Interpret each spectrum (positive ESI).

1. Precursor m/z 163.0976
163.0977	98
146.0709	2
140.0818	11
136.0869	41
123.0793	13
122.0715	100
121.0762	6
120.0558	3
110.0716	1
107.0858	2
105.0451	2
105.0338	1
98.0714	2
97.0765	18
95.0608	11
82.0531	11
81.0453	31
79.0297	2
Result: Composition C8H11N4+; not identified further. Confidence 1.00. RT 684 s.

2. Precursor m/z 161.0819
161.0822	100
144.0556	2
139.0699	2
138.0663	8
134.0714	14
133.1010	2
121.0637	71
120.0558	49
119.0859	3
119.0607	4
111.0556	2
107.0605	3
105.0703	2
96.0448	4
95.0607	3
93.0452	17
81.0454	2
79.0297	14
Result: Composition C8H9N4+; not identified further. Confidence 1.00. RT 683 s.

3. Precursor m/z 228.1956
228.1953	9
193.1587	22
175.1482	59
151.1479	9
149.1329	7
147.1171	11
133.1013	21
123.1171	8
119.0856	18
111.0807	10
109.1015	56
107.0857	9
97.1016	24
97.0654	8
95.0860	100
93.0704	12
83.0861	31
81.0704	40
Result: Composition C13H26NO2+; not identified further. Class: Fatty Acyls. Confidence 1.00. RT 681 s.

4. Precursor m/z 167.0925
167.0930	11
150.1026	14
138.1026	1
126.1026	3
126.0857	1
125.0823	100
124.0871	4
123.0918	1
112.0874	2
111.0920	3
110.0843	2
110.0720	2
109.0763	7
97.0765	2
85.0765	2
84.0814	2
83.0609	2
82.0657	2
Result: Ion C7H11N4O+, likely [M+H]+ of C7H10N4O; structure open. Class: Organonitrogen compounds. Confidence 0.91. RT 689 s.
Possible structures for C7H10N4O [M+H]+ (probability): CC(=O)Nc1nc(C)nc(C)n1 (in silico) 9%; CC(=O)Nc1nnc(C)c(C)n1 (in silico) 5%; N-(4-amino-2-methylpyrimidin-5-yl)acetamide, CC(=O)Nc1cnc(C)nc1N 4%; something else 82%

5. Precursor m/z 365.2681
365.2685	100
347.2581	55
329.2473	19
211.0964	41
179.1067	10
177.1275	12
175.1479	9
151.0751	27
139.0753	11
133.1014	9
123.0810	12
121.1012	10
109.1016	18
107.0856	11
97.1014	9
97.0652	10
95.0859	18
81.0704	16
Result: Composition C22H37O4+; not identified further. Confidence 0.97. RT 679 s.

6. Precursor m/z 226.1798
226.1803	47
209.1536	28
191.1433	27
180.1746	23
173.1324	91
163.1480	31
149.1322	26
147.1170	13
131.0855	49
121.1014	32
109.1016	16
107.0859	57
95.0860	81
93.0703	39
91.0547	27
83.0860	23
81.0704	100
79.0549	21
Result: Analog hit: Brassylic acid | O=C(O)CCCCCCCCCCCC(=O)O | [M+H-H2O]+ | delta -0.9840 | +HN -O. That gives C13H24NO2+. Suggests O replaced by NH (such as acid to amide). Treat the relationship as a lead only. RT 682 s.

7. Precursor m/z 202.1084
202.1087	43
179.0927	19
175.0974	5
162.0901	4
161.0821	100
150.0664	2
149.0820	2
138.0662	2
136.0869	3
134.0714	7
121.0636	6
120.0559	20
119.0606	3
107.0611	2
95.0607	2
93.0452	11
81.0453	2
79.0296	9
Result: Composition C10H12N5+; not identified further. Confidence 0.99. RT 690 s.

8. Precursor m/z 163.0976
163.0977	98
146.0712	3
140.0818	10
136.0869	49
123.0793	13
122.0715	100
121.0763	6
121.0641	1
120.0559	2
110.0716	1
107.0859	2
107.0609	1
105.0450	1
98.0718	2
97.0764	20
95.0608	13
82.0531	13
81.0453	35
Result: Composition C8H11N4+; not identified further. Confidence 1.00. RT 690 s.

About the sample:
Source given for the study: environmental samples
MS platform: Q Exactive
Preparation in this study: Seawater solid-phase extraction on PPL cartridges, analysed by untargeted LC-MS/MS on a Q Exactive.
Extract: PPL solid-phase extraction
Material: coastal sea water DOM
Study: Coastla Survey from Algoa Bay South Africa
